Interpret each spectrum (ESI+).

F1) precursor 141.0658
81.045 112 <C4H5N2+>; 82.053 39; 95.060 209 <C5H7N2+>; 111.055 119 <C5H7N2O+>; 123.055 746 <C6H7N2O+>; 141.066 1000 <precursor>
Result: Likely formula C6H8N2O2 ([M+H]+, ion C6H9N2O2+). Retention 1.7 min.
Structure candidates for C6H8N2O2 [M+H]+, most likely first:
- 2-hydroxy-3-(1H-imidazol-5-yl)propanal, O=CC(O)Cc1cnc[nH]1 29%
- imidazole propionate, O=C(O)CCc1c[nH]cn1 3%
- none of these 68%

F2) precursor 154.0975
81.045 54 <C4H5N2+>; 83.060 27 <C4H7N2+>; 95.060 190 <C5H7N2+>; 107.060 11 <C6H7N2+>; 109.076 15 <C6H9N2+>; 123.055 51 <C6H7N2O+>; 124.087 140 <C6H10N3+>; 125.071 119 <C6H9N2O+>; 136.087 193 <C7H10N3+>; 154.098 1000 <precursor>
Result: Likely formula C7H11N3O ([M+H]+, ion C7H12N3O+). Retention 1.9 min.
Structure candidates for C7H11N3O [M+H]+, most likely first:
- 3-(1H-imidazol-5-yl)-2-(methylamino)propanal, CNC(C=O)Cc1cnc[nH]1 (in silico) 13%
- none of these 87%

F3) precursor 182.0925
81.045 84 <C4H5N2+>; 84.044 21 <C4H6NO+>; 95.060 72 <C5H7N2+>; 109.076 110 <C6H9N2+>; 125.071 18 <C6H9N2O+>; 136.087 12 <C7H10N3+>; 141.079 12; 154.098 140 <C7H12N3O+>; 164.082 272 <C8H10N3O+>; 182.093 1000 <precursor>
Result: Likely formula C8H11N3O2 ([M+H]+, ion C8H12N3O2+). Retention 2.0 min.

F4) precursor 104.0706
56.050 67 <C3H6N+>; 57.034 25; 58.065 194 <C3H8N+>; 60.045 200 <C2H6NO+>; 68.050 22; 74.060 479 <C3H8NO+>; 86.060 1000 <C4H8NO+>; 104.071 282 <precursor>
Result: Likely formula C4H9NO2 ([M+H]+, ion C4H10NO2+). Retention 2.0 min.
Structure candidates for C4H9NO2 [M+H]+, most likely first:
- [3-(hydroxymethyl)aziridin-2-yl]methanol, OCC1NC1CO 6%
- 2-(2-hydroxyethylamino)acetaldehyde, O=CCNCCO 5%
- none of these 89%

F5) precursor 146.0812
72.081 57 <C4H10N+>; 84.081 149 <C5H10N+>; 86.060 51 <C4H8NO+>; 86.096 646; 100.112 203; 110.060 151 <C6H8NO+>; 111.044 53 <C6H7O2+>; 128.071 1000 <C6H10NO2+>; 129.055 43 <C6H9O3+>; 146.081 152 <precursor>
Result: Likely formula C6H11NO3 ([M+H]+, ion C6H12NO3+). Retention 2.0 min.

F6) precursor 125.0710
80.050 85 <C5H6N+>; 82.065 171 <C5H8N+>; 108.044 1000 <C6H6NO+>; 123.055 78; 125.071 405 <precursor>
Result: Composition C6H9N2O+; not identified further. Retention 2.1 min.

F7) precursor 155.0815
95.060 206 <C5H7N2+>; 109.040 59 <C5H5N2O+>; 109.076 28; 137.071 1000 <C7H9N2O+>; 155.082 557 <precursor>
Result: Likely formula C7H10N2O2 ([M+H]+, ion C7H11N2O2+). Retention 2.1 min.

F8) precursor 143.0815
81.045 280 <C4H5N2+>; 82.065 98; 84.044 45 <C4H6NO+>; 95.060 234 <C5H7N2+>; 108.044 93 <C6H6NO+>; 125.071 1000 <C6H9N2O+>; 126.055 133 <C6H8NO2+>; 143.082 749 <precursor>
Result: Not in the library, but it fragments like Histidinol (NC(CO)Cc1cnc[nH]1) offset by +0.9840 = +O -HN. (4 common, 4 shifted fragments) Likely C6H10N2O2, observed as [M+H]+. Most simply NH replaced by O (such as amide to acid), position undetermined. Treat the relationship as a lead only. Retention 2.2 min.

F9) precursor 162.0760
56.050 164 <C3H6N+>; 74.024 70; 74.060 231; 84.044 876 <C4H6NO+>; 102.055 727 <C4H8NO2+>; 116.071 1000 <C5H10NO2+>; 120.066 190; 130.050 554 <C5H8NO3+>; 145.050 167 <C6H9O4+>; 162.076 316 <precursor>
Result: Formula C6H11NO4, ion [M+H]+. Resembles Glutamic acid gamma methyl ester (COC(=O)CCC(N)C(=O)O) but not peak for peak; possibly an isomer. Retention 2.4 min.

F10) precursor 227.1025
167.082 135 <C8H11N2O2+>; 209.092 825 <C10H13N2O3+>; 227.103 1000 <precursor>
Result: Likely formula C10H14N2O4 ([M+H]+, ion C10H15N2O4+). Retention 2.5 min.

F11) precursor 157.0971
70.065 11; 95.060 138 <C5H7N2+>; 109.076 123 <C6H9N2+>; 110.084 11; 111.055 48 <C5H7N2O+>; 111.092 134 <C6H11N2+>; 114.055 21 <C5H8NO2+>; 116.071 16 <C5H10NO2+>; 139.087 367 <C7H11N2O+>; 157.097 1000 <precursor>
Result: Likely formula C7H12N2O2 ([M+H]+, ion C7H13N2O2+). Retention 2.5 min.
Structure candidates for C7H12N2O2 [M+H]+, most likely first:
- Cn1cncc1CC(O)CO (in silico) 13%
- none of these 87%

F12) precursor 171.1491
55.055 9; 58.065 330 <C3H8N+>; 82.065 10; 96.081 75 <C6H10N+>; 113.107 35 <C6H13N2+>; 114.091 27 <C6H12NO+>; 136.112 9; 153.139 45 <C9H17N2+>; 154.123 107 <C9H16NO+>; 171.149 1000 <precursor>
Result: Likely formula C9H18N2O ([M+H]+, ion C9H19N2O+). Retention 2.6 min.
Structure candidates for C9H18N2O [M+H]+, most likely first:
- CC1(C)CC(=NO)CC(C)(C)N1 38%
- none of these 62%

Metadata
Source: Komagataella phaffii
MS platform: Q Exactive HF
This injection: method: ZIC-pHILIC positive DDA low mass range, NCE 30
Project: Komagataella phaffii metabolites Zic-pHILIC
Accession: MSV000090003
